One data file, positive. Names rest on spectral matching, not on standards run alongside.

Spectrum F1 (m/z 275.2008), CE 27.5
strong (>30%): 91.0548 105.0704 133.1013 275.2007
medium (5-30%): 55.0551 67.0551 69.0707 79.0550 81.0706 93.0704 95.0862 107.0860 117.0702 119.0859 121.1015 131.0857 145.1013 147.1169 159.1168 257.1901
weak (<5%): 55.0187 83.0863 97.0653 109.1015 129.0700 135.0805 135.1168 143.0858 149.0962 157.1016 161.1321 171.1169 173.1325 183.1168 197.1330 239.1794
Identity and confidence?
The ion is C18H27O2+. Class: Fatty Acyls. Estimated probability 1.00.
Peak formulas, by exact mass: 55.0187 = C3H3O+ | 55.0551 = C4H7+ | 67.0551 = C5H7+ | 69.0707 = C5H9+ | 79.0550 = C6H7+ (loss of C12H20O2) | 81.0706 = C6H9+ (loss of C12H18O2) | 83.0863 = C6H11+ (loss of C12H16O2) | 91.0548 = C7H7+ (loss of C11H20O2) | 93.0704 = C7H9+ (loss of C11H18O2) | 95.0862 = C7H11+ (loss of C11H16O2) | 105.0704 = C8H9+ (loss of C10H18O2) | 107.0860 = C8H11+ (loss of C10H16O2) | 109.1015 = C8H13+ (loss of C10H14O2) | 117.0702 = C9H9+ (loss of C9H18O2) | 119.0859 = C9H11+ (loss of C9H16O2) | 121.1015 = C9H13+ (loss of C9H14O2) | 129.0700 = C10H9+ (loss of C8H18O2) | 131.0857 = C10H11+ (loss of C8H16O2) | 133.1013 = C10H13+ (loss of C8H14O2) | 135.1168 = C10H15+ (loss of C8H12O2) | 143.0858 = C11H11+ (loss of C7H16O2) | 145.1013 = C11H13+ (loss of C7H14O2) | 147.1169 = C11H15+ (loss of C7H12O2) | 149.0962 = C10H13O+ (loss of C8H14O) | 157.1016 = C12H13+ (loss of C6H14O2) | 159.1168 = C12H15+ (loss of C6H12O2) | 161.1321 = C12H17+ (loss of C6H10O2) | 171.1169 = C13H15+ (loss of C5H12O2) | 173.1325 = C13H17+ (loss of C5H10O2) | 197.1330 = C15H17+ (loss of C3H10O2) | 239.1794 = C18H23+ (loss of 2 H2O) | 257.1901 = C18H25O+ (loss of H2O) | 275.2007 = C18H27O2+ precursor

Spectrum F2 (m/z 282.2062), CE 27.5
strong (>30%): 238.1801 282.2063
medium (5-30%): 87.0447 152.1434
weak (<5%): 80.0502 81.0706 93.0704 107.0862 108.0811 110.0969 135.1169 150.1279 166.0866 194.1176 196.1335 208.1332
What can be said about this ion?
Ion formula probably C16H28NO3+. Estimated probability 0.79.
Peak formulas, by exact mass: 87.0447 = C4H7O2+ (loss of C12H21NO) | 152.1434 = C10H18N+ (loss of C6H10O3) | 238.1801 = C14H24NO2+ (loss of C2H4O) | 282.2063 = C16H28NO3+ precursor

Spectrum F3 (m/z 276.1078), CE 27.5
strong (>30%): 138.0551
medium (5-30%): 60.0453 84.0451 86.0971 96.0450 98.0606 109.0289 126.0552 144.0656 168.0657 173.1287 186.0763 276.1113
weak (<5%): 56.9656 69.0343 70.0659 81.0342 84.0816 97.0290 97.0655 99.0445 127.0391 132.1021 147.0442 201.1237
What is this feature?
The ion is C11H18NO7+. Class: Organooxygen compounds. Estimated probability 1.00.
Peak formulas, by exact mass: 60.0453 = C2H6NO+ | 70.0659 = C4H8N+ | 81.0342 = C5H5O+ (loss of C6H13NO6) | 84.0451 = C4H6NO+ (loss of C7H12O6) | 86.0971 = C5H12N+ (loss of C6H6O7) | 96.0450 = C5H6NO+ (loss of C6H12O6) | 97.0290 = C5H5O2+ (loss of C6H13NO5) | 98.0606 = C5H8NO+ (loss of C6H10O6) | 109.0289 = C6H5O2+ (loss of C5H13NO5) | 126.0552 = C6H8NO2+ (loss of C5H10O5) | 138.0551 = C7H8NO2+ (loss of C4H10O5) | 144.0656 = C6H10NO3+ (loss of C5H8O4) | 168.0657 = C8H10NO3+ (loss of C3H8O4) | 186.0763 = C8H12NO4+ (loss of C3H6O3) | 276.1113 = C11H18NO7+ precursor

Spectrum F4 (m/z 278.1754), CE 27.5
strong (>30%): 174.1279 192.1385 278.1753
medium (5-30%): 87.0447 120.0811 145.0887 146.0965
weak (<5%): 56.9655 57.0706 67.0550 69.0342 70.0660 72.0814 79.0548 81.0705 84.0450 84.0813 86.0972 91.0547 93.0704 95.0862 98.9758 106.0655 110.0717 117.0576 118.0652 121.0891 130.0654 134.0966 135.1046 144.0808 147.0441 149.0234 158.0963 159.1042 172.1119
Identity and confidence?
Ion formula probably C16H24NO3+. Estimated probability 0.84.
Peak formulas, by exact mass: 70.0660 = C4H8N+ | 86.0972 = C5H12N+ (loss of C11H12O3) | 87.0447 = C4H7O2+ (loss of C12H17NO) | 120.0811 = C8H10N+ (loss of C8H14O3) | 130.0654 = C9H8N+ (loss of C7H16O3) | 134.0966 = C9H12N+ (loss of C7H12O3) | 145.0887 = C10H11N+• | 146.0965 = C10H12N+ (loss of C6H12O3) | 147.0441 = C9H7O2+ (loss of C7H17NO) | 149.0234 = C8H5O3+ (loss of C8H19N) | 174.1279 = C12H16N+ (loss of C4H8O3) | 192.1385 = C12H18NO+ (loss of C4H6O2) | 278.1753 = C16H24NO3+ precursor

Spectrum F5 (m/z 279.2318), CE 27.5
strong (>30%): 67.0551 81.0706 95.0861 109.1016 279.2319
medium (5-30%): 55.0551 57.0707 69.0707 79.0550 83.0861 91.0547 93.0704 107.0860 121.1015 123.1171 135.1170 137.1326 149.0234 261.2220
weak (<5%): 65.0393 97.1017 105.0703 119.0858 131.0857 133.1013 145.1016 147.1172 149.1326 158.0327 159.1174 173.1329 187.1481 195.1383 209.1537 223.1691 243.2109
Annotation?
The ion is C18H31O2+. Class: Fatty Acyls. Estimated probability 1.00.
Peak formulas, by exact mass: 55.0551 = C4H7+ | 57.0707 = C4H9+ | 67.0551 = C5H7+ | 69.0707 = C5H9+ | 79.0550 = C6H7+ | 81.0706 = C6H9+ (loss of C12H22O2) | 83.0861 = C6H11+ (loss of C12H20O2) | 91.0547 = C7H7+ (loss of C11H24O2) | 93.0704 = C7H9+ (loss of C11H22O2) | 95.0861 = C7H11+ (loss of C11H20O2) | 107.0860 = C8H11+ (loss of C10H20O2) | 109.1016 = C8H13+ (loss of C10H18O2) | 121.1015 = C9H13+ (loss of C9H18O2) | 123.1171 = C9H15+ (loss of C9H16O2) | 131.0857 = C10H11+ (loss of C8H20O2) | 135.1170 = C10H15+ (loss of C8H16O2) | 137.1326 = C10H17+ (loss of C8H14O2) | 243.2109 = C18H27+ (loss of 2 H2O) | 261.2220 = C18H29O+ (loss of H2O) | 279.2319 = C18H31O2+ precursor

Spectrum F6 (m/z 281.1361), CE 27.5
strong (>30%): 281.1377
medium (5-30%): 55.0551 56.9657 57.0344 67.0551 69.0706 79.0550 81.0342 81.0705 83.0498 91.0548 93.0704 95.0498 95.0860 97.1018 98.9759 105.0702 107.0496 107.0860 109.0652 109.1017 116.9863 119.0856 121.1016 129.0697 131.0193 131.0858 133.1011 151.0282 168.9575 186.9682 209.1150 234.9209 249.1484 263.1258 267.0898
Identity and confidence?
C13H22NaO5+; most likely C13H22O5 as [M+Na]+. No structure assigned. Estimated probability 0.96.
Peak formulas, by exact mass: 55.0551 = C4H7+ | 57.0344 = C3H5O+ | 67.0551 = C5H7+ | 69.0706 = C5H9+ | 79.0550 = C6H7+ | 81.0342 = C5H5O+ | 81.0705 = C6H9+ | 83.0498 = C5H7O+ (loss of C8H15NaO4) | 91.0548 = C7H7+ (loss of C6H15NaO5) | 93.0704 = C7H9+ (loss of C6H13NaO5) | 95.0498 = C6H7O+ (loss of C7H15NaO4) | 95.0860 = C7H11+ (loss of C6H11NaO5) | 97.1018 = C7H13+ (loss of C6H9NaO5) | 105.0702 = C8H9+ (loss of C5H13NaO5) | 107.0496 = C7H7O+ (loss of C6H15NaO4) | 107.0860 = C8H11+ (loss of C5H11NaO5) | 109.0652 = C7H9O+ (loss of C6H13NaO4) | 109.1017 = C8H13+ (loss of C5H9NaO5) | 119.0856 = C9H11+ (loss of C4H11NaO5) | 121.1016 = C9H13+ (loss of C4H9NaO5) | 129.0697 = C10H9+ (loss of C3H13NaO5) | 131.0858 = C10H11+ (loss of C3H11NaO5) | 133.1011 = C10H13+ (loss of C3H9NaO5) | 209.1150 = C10H18NaO3+ (loss of C3H4O2) | 263.1258 = C13H20NaO4+ (loss of H2O) | 281.1377 = C13H22NaO5+ precursor

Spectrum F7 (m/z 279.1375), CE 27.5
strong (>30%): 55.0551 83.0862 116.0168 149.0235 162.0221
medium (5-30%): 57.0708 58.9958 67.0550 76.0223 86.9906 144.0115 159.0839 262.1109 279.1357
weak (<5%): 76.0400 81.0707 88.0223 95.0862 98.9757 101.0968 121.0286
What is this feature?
The ion is C11H23N2O4S+. Class: Carboxylic acids and derivatives. Estimated probability 0.99.
Peak formulas, by exact mass: 55.0551 = C4H7+ | 57.0708 = C4H9+ | 58.9958 = C2H3S+ | 67.0550 = C5H7+ | 76.0223 = C2H6NS+ | 81.0707 = C6H9+ (loss of C5H14N2O4S) | 83.0862 = C6H11+ (loss of C5H12N2O4S) | 86.9906 = C3H3OS+ (loss of C8H20N2O3) | 116.0168 = C4H6NOS+ (loss of C7H17NO3) | 144.0115 = C5H6NO2S+ (loss of C6H17NO2) | 149.0235 = C8H5O3+ (loss of C3H18N2OS) | 159.0839 = C8H15OS+ (loss of C3H8N2O3) | 162.0221 = C5H8NO3S+ (loss of C6H15NO) | 262.1109 = C11H20NO4S+ (loss of NH3) | 279.1357 = C11H23N2O4S+ precursor

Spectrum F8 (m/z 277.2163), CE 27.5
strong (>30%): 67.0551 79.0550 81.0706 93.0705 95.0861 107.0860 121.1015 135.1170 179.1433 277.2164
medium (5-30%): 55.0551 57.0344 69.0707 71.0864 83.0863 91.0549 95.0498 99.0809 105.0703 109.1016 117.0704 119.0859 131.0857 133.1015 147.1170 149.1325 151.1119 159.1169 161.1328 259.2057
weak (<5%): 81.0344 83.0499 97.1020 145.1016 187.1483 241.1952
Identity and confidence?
The ion is C18H29O2+. Estimated probability 1.00.
Peak formulas, by exact mass: 55.0551 = C4H7+ | 57.0344 = C3H5O+ | 67.0551 = C5H7+ | 69.0707 = C5H9+ | 71.0864 = C5H11+ | 79.0550 = C6H7+ (loss of C12H22O2) | 81.0344 = C5H5O+ (loss of C13H24O) | 81.0706 = C6H9+ (loss of C12H20O2) | 83.0499 = C5H7O+ (loss of C13H22O) | 83.0863 = C6H11+ (loss of C12H18O2) | 91.0549 = C7H7+ (loss of C11H22O2) | 93.0705 = C7H9+ (loss of C11H20O2) | 95.0498 = C6H7O+ (loss of C12H22O) | 95.0861 = C7H11+ (loss of C11H18O2) | 97.1020 = C7H13+ (loss of C11H16O2) | 99.0809 = C6H11O+ (loss of C12H18O) | 105.0703 = C8H9+ (loss of C10H20O2) | 107.0860 = C8H11+ (loss of C10H18O2) | 109.1016 = C8H13+ (loss of C10H16O2) | 117.0704 = C9H9+ (loss of C9H20O2) | 119.0859 = C9H11+ (loss of C9H18O2) | 121.1015 = C9H13+ (loss of C9H16O2) | 131.0857 = C10H11+ (loss of C8H18O2) | 133.1015 = C10H13+ (loss of C8H16O2) | 135.1170 = C10H15+ (loss of C8H14O2) | 145.1016 = C11H13+ (loss of C7H16O2) | 147.1170 = C11H15+ (loss of C7H14O2) | 149.1325 = C11H17+ (loss of C7H12O2) | 151.1119 = C10H15O+ (loss of C8H14O) | 159.1169 = C12H15+ (loss of C6H14O2) | 161.1328 = C12H17+ (loss of C6H12O2) | 179.1433 = C12H19O+ (loss of C6H10O) | 187.1483 = C14H19+ (loss of C4H10O2) | 241.1952 = C18H25+ (loss of 2 H2O) | 259.2057 = C18H27O+ (loss of H2O) | 277.2164 = C18H29O2+ precursor

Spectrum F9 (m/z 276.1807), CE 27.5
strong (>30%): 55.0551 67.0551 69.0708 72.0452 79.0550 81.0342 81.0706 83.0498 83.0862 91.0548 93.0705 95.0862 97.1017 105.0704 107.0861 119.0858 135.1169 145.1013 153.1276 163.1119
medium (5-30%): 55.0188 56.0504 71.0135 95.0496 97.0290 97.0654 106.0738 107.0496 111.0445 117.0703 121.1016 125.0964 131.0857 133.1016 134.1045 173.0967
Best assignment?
The ion is C13H26NO5+. Estimated probability 1.00.
Peak formulas, by exact mass: 55.0188 = C3H3O+ | 55.0551 = C4H7+ | 67.0551 = C5H7+ | 69.0708 = C5H9+ | 71.0135 = C3H3O2+ | 79.0550 = C6H7+ (loss of C7H19NO5) | 81.0342 = C5H5O+ (loss of C8H21NO4) | 81.0706 = C6H9+ (loss of C7H17NO5) | 83.0498 = C5H7O+ (loss of C8H19NO4) | 83.0862 = C6H11+ (loss of C7H15NO5) | 91.0548 = C7H7+ (loss of C6H19NO5) | 93.0705 = C7H9+ (loss of C6H17NO5) | 95.0496 = C6H7O+ (loss of C7H19NO4) | 95.0862 = C7H11+ (loss of C6H15NO5) | 97.0290 = C5H5O2+ (loss of C8H21NO3) | 97.0654 = C6H9O+ (loss of C7H17NO4) | 97.1017 = C7H13+ (loss of C6H13NO5) | 105.0704 = C8H9+ (loss of C5H17NO5) | 107.0496 = C7H7O+ (loss of C6H19NO4) | 107.0861 = C8H11+ (loss of C5H15NO5) | 111.0445 = C6H7O2+ (loss of C7H19NO3) | 117.0703 = C9H9+ (loss of C4H17NO5) | 119.0858 = C9H11+ (loss of C4H15NO5) | 121.1016 = C9H13+ (loss of C4H13NO5) | 125.0964 = C8H13O+ (loss of C5H13NO4) | 131.0857 = C10H11+ (loss of C3H15NO5) | 133.1016 = C10H13+ (loss of C3H13NO5) | 135.1169 = C10H15+ (loss of C3H11NO5) | 145.1013 = C11H13+ (loss of C2H13NO5) | 153.1276 = C10H17O+ (loss of C3H9NO4) | 163.1119 = C11H15O+ (loss of C2H11NO4) | 173.0967 = C12H13O+ (loss of CH13NO4)

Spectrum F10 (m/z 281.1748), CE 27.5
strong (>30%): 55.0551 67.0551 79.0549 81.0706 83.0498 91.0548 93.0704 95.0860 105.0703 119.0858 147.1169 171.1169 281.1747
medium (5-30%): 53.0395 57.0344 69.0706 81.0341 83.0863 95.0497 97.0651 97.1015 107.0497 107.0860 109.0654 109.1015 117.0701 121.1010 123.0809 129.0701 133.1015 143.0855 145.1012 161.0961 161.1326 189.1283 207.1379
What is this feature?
The ion is C16H25O4+. Estimated probability 1.00.
Peak formulas, by exact mass: 53.0395 = C4H5+ | 55.0551 = C4H7+ | 57.0344 = C3H5O+ | 67.0551 = C5H7+ | 69.0706 = C5H9+ | 79.0549 = C6H7+ | 81.0341 = C5H5O+ | 81.0706 = C6H9+ | 83.0498 = C5H7O+ (loss of C11H18O3) | 83.0863 = C6H11+ (loss of C10H14O4) | 91.0548 = C7H7+ (loss of C9H18O4) | 93.0704 = C7H9+ (loss of C9H16O4) | 95.0497 = C6H7O+ (loss of C10H18O3) | 95.0860 = C7H11+ (loss of C9H14O4) | 97.0651 = C6H9O+ (loss of C10H16O3) | 97.1015 = C7H13+ (loss of C9H12O4) | 105.0703 = C8H9+ (loss of C8H16O4) | 107.0497 = C7H7O+ (loss of C9H18O3) | 107.0860 = C8H11+ (loss of C8H14O4) | 109.0654 = C7H9O+ (loss of C9H16O3) | 109.1015 = C8H13+ (loss of C8H12O4) | 117.0701 = C9H9+ (loss of C7H16O4) | 119.0858 = C9H11+ (loss of C7H14O4) | 121.1010 = C9H13+ (loss of C7H12O4) | 123.0809 = C8H11O+ (loss of C8H14O3) | 129.0701 = C10H9+ (loss of C6H16O4) | 133.1015 = C10H13+ (loss of C6H12O4) | 143.0855 = C11H11+ (loss of C5H14O4) | 145.1012 = C11H13+ (loss of C5H12O4) | 147.1169 = C11H15+ (loss of C5H10O4) | 161.0961 = C11H13O+ (loss of C5H12O3) | 161.1326 = C12H17+ (loss of C4H8O4) | 171.1169 = C13H15+ (loss of C3H10O4) | 189.1283 = C13H17O+ (loss of C3H8O3) | 207.1379 = C13H19O2+ (loss of C3H6O2) | 281.1747 = C16H25O4+ precursor

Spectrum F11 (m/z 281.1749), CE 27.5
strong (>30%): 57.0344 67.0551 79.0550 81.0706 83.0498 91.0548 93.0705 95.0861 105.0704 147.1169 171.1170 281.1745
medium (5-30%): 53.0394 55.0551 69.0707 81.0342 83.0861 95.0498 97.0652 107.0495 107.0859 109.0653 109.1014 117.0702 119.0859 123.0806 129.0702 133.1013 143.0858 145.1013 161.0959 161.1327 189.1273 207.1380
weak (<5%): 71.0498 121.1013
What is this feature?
The ion is C16H25O4+. Estimated probability 1.00.
Peak formulas, by exact mass: 53.0394 = C4H5+ | 55.0551 = C4H7+ | 57.0344 = C3H5O+ | 67.0551 = C5H7+ | 69.0707 = C5H9+ | 71.0498 = C4H7O+ | 79.0550 = C6H7+ | 81.0342 = C5H5O+ | 81.0706 = C6H9+ | 83.0498 = C5H7O+ (loss of C11H18O3) | 83.0861 = C6H11+ (loss of C10H14O4) | 91.0548 = C7H7+ (loss of C9H18O4) | 93.0705 = C7H9+ (loss of C9H16O4) | 95.0498 = C6H7O+ (loss of C10H18O3) | 95.0861 = C7H11+ (loss of C9H14O4) | 97.0652 = C6H9O+ (loss of C10H16O3) | 105.0704 = C8H9+ (loss of C8H16O4) | 107.0495 = C7H7O+ (loss of C9H18O3) | 107.0859 = C8H11+ (loss of C8H14O4) | 109.0653 = C7H9O+ (loss of C9H16O3) | 109.1014 = C8H13+ (loss of C8H12O4) | 117.0702 = C9H9+ (loss of C7H16O4) | 119.0859 = C9H11+ (loss of C7H14O4) | 121.1013 = C9H13+ (loss of C7H12O4) | 123.0806 = C8H11O+ (loss of C8H14O3) | 129.0702 = C10H9+ (loss of C6H16O4) | 133.1013 = C10H13+ (loss of C6H12O4) | 143.0858 = C11H11+ (loss of C5H14O4) | 145.1013 = C11H13+ (loss of C5H12O4) | 147.1169 = C11H15+ (loss of C5H10O4) | 161.0959 = C11H13O+ (loss of C5H12O3) | 161.1327 = C12H17+ (loss of C4H8O4) | 171.1170 = C13H15+ (loss of C3H10O4) | 189.1273 = C13H17O+ (loss of C3H8O3) | 207.1380 = C13H19O2+ (loss of C3H6O2) | 281.1745 = C16H25O4+ precursor

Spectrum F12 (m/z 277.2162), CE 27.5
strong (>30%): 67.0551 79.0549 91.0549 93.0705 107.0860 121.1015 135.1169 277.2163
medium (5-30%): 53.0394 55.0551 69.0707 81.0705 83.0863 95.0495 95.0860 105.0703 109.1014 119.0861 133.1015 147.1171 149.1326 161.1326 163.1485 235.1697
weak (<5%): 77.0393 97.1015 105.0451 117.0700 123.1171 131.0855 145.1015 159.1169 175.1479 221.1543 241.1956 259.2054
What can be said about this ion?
C18H30O3, seen as [M+H-H2O]+: FA 18:3;O. Belongs to fatty acid.
Peak formulas, by exact mass: 55.0551 = C4H7+ | 67.0551 = C5H7+ | 69.0707 = C5H9+ | 79.0549 = C6H7+ (loss of C12H22O2) | 81.0705 = C6H9+ (loss of C12H20O2) | 83.0863 = C6H11+ (loss of C12H18O2) | 91.0549 = C7H7+ (loss of C11H22O2) | 93.0705 = C7H9+ (loss of C11H20O2) | 95.0495 = C6H7O+ (loss of C12H22O) | 95.0860 = C7H11+ (loss of C11H18O2) | 97.1015 = C7H13+ (loss of C11H16O2) | 105.0703 = C8H9+ (loss of C10H20O2) | 107.0860 = C8H11+ (loss of C10H18O2) | 109.1014 = C8H13+ (loss of C10H16O2) | 117.0700 = C9H9+ (loss of C9H20O2) | 119.0861 = C9H11+ (loss of C9H18O2) | 121.1015 = C9H13+ (loss of C9H16O2) | 123.1171 = C9H15+ (loss of C9H14O2) | 131.0855 = C10H11+ (loss of C8H18O2) | 133.1015 = C10H13+ (loss of C8H16O2) | 135.1169 = C10H15+ (loss of C8H14O2) | 145.1015 = C11H13+ (loss of C7H16O2) | 147.1171 = C11H15+ (loss of C7H14O2) | 149.1326 = C11H17+ (loss of C7H12O2) | 159.1169 = C12H15+ (loss of C6H14O2) | 161.1326 = C12H17+ (loss of C6H12O2) | 163.1485 = C12H19+ (loss of C6H10O2) | 175.1479 = C13H19+ (loss of C5H10O2) | 221.1543 = C14H21O2+ (loss of C4H8) | 235.1697 = C15H23O2+ (loss of C3H6) | 241.1956 = C18H25+ (loss of 2 H2O) | 277.2163 = C18H29O2+ precursor

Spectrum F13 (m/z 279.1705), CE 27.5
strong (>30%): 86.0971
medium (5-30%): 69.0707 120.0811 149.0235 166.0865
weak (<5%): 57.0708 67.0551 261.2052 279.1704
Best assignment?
C15H23N2O3+; most likely C15H22N2O3 as [M+H]+. No structure assigned. Class: Carboxylic acids and derivatives. Estimated probability 1.00.
Peak formulas, by exact mass: 69.0707 = C5H9+ | 86.0971 = C5H12N+ (loss of C10H11NO3) | 120.0811 = C8H10N+ (loss of C7H13NO3) | 149.0235 = C8H5O3+ (loss of C7H18N2) | 166.0865 = C9H12NO2+ (loss of C6H11NO) | 279.1704 = C15H23N2O3+ precursor
Candidates for C15H22N2O3 [M+H]+, with the chance of each: H-Ile-Phe, CCC(C)C(N)C(=O)NC(Cc1ccccc1)C(=O)O: 17% | H-Leu-Phe-OH, CC(C)CC(N)C(=O)NC(Cc1ccccc1)C(=O)O: 6% | other: 77%

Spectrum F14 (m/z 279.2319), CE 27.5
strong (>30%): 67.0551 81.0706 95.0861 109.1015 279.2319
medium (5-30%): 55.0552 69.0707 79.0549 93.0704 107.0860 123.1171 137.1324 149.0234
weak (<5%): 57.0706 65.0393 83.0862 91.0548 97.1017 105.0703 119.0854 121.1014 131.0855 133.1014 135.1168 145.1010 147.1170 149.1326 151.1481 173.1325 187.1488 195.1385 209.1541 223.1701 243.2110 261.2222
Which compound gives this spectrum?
The ion is C18H31O2+. Class: Fatty Acyls. Estimated probability 1.00.
Peak formulas, by exact mass: 55.0552 = C4H7+ | 57.0706 = C4H9+ | 67.0551 = C5H7+ | 69.0707 = C5H9+ | 79.0549 = C6H7+ | 81.0706 = C6H9+ (loss of C12H22O2) | 83.0862 = C6H11+ (loss of C12H20O2) | 93.0704 = C7H9+ (loss of C11H22O2) | 95.0861 = C7H11+ (loss of C11H20O2) | 107.0860 = C8H11+ (loss of C10H20O2) | 109.1015 = C8H13+ (loss of C10H18O2) | 121.1014 = C9H13+ (loss of C9H18O2) | 123.1171 = C9H15+ (loss of C9H16O2) | 137.1324 = C10H17+ (loss of C8H14O2) | 261.2222 = C18H29O+ (loss of H2O) | 279.2319 = C18H31O2+ precursor

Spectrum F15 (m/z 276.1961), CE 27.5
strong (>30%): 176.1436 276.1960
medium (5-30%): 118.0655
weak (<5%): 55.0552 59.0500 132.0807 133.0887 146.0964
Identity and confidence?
The ion is C17H26NO2+. Estimated probability 0.99.
Peak formulas, by exact mass: 59.0500 = C3H7O+ | 118.0655 = C8H8N+ (loss of C9H18O2) | 132.0807 = C9H10N+ (loss of C8H16O2) | 146.0964 = C10H12N+ (loss of C7H14O2) | 176.1436 = C12H18N+ (loss of C5H8O2) | 276.1960 = C17H26NO2+ precursor

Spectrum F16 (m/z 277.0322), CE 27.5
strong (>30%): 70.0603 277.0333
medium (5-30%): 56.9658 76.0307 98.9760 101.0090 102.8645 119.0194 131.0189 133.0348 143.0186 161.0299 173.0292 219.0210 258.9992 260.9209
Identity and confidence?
Not annotated.

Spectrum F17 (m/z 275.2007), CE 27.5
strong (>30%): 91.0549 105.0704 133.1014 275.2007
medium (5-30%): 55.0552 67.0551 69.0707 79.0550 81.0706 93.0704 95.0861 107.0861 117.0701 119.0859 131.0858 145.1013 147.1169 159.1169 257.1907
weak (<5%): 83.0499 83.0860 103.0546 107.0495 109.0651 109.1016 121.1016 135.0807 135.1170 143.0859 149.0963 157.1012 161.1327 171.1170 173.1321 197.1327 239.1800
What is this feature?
The ion is C18H27O2+. Class: Fatty Acyls. Estimated probability 1.00.
Peak formulas, by exact mass: 55.0552 = C4H7+ | 67.0551 = C5H7+ | 69.0707 = C5H9+ | 79.0550 = C6H7+ (loss of C12H20O2) | 81.0706 = C6H9+ (loss of C12H18O2) | 83.0499 = C5H7O+ (loss of C13H20O) | 83.0860 = C6H11+ (loss of C12H16O2) | 91.0549 = C7H7+ (loss of C11H20O2) | 93.0704 = C7H9+ (loss of C11H18O2) | 95.0861 = C7H11+ (loss of C11H16O2) | 103.0546 = C8H7+ (loss of C10H20O2) | 105.0704 = C8H9+ (loss of C10H18O2) | 107.0495 = C7H7O+ (loss of C11H20O) | 107.0861 = C8H11+ (loss of C10H16O2) | 109.0651 = C7H9O+ (loss of C11H18O) | 109.1016 = C8H13+ (loss of C10H14O2) | 117.0701 = C9H9+ (loss of C9H18O2) | 119.0859 = C9H11+ (loss of C9H16O2) | 121.1016 = C9H13+ (loss of C9H14O2) | 131.0858 = C10H11+ (loss of C8H16O2) | 133.1014 = C10H13+ (loss of C8H14O2) | 135.0807 = C9H11O+ (loss of C9H16O) | 135.1170 = C10H15+ (loss of C8H12O2) | 145.1013 = C11H13+ (loss of C7H14O2) | 147.1169 = C11H15+ (loss of C7H12O2) | 149.0963 = C10H13O+ (loss of C8H14O) | 157.1012 = C12H13+ (loss of C6H14O2) | 159.1169 = C12H15+ (loss of C6H12O2) | 161.1327 = C12H17+ (loss of C6H10O2) | 171.1170 = C13H15+ (loss of C5H12O2) | 173.1321 = C13H17+ (loss of C5H10O2) | 197.1327 = C15H17+ (loss of C3H10O2) | 239.1800 = C18H23+ (loss of 2 H2O) | 257.1907 = C18H25O+ (loss of H2O) | 275.2007 = C18H27O2+ precursor

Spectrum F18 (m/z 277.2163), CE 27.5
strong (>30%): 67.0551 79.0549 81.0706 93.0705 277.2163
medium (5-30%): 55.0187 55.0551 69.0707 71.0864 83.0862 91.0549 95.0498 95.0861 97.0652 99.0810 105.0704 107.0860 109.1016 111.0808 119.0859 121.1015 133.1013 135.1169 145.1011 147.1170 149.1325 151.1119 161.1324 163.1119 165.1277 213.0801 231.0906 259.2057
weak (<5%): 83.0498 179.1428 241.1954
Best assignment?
The ion is C18H29O2+. Estimated probability 1.00.
Peak formulas, by exact mass: 55.0187 = C3H3O+ | 55.0551 = C4H7+ | 67.0551 = C5H7+ | 69.0707 = C5H9+ | 71.0864 = C5H11+ | 79.0549 = C6H7+ (loss of C12H22O2) | 81.0706 = C6H9+ (loss of C12H20O2) | 83.0498 = C5H7O+ (loss of C13H22O) | 83.0862 = C6H11+ (loss of C12H18O2) | 91.0549 = C7H7+ (loss of C11H22O2) | 93.0705 = C7H9+ (loss of C11H20O2) | 95.0498 = C6H7O+ (loss of C12H22O) | 95.0861 = C7H11+ (loss of C11H18O2) | 97.0652 = C6H9O+ (loss of C12H20O) | 99.0810 = C6H11O+ (loss of C12H18O) | 105.0704 = C8H9+ (loss of C10H20O2) | 107.0860 = C8H11+ (loss of C10H18O2) | 109.1016 = C8H13+ (loss of C10H16O2) | 111.0808 = C7H11O+ (loss of C11H18O) | 119.0859 = C9H11+ (loss of C9H18O2) | 121.1015 = C9H13+ (loss of C9H16O2) | 133.1013 = C10H13+ (loss of C8H16O2) | 135.1169 = C10H15+ (loss of C8H14O2) | 145.1011 = C11H13+ (loss of C7H16O2) | 147.1170 = C11H15+ (loss of C7H14O2) | 149.1325 = C11H17+ (loss of C7H12O2) | 151.1119 = C10H15O+ (loss of C8H14O) | 161.1324 = C12H17+ (loss of C6H12O2) | 163.1119 = C11H15O+ (loss of C7H14O) | 165.1277 = C11H17O+ (loss of C7H12O) | 179.1428 = C12H19O+ (loss of C6H10O) | 241.1954 = C18H25+ (loss of 2 H2O) | 259.2057 = C18H27O+ (loss of H2O) | 277.2163 = C18H29O2+ precursor

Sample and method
Source given for the study: Broussonetia papyrifera
Instrument: Q Exactive
Dataset: Reference metabolome of Broussonetia papyrifera, several tissues, redundant spectra removed
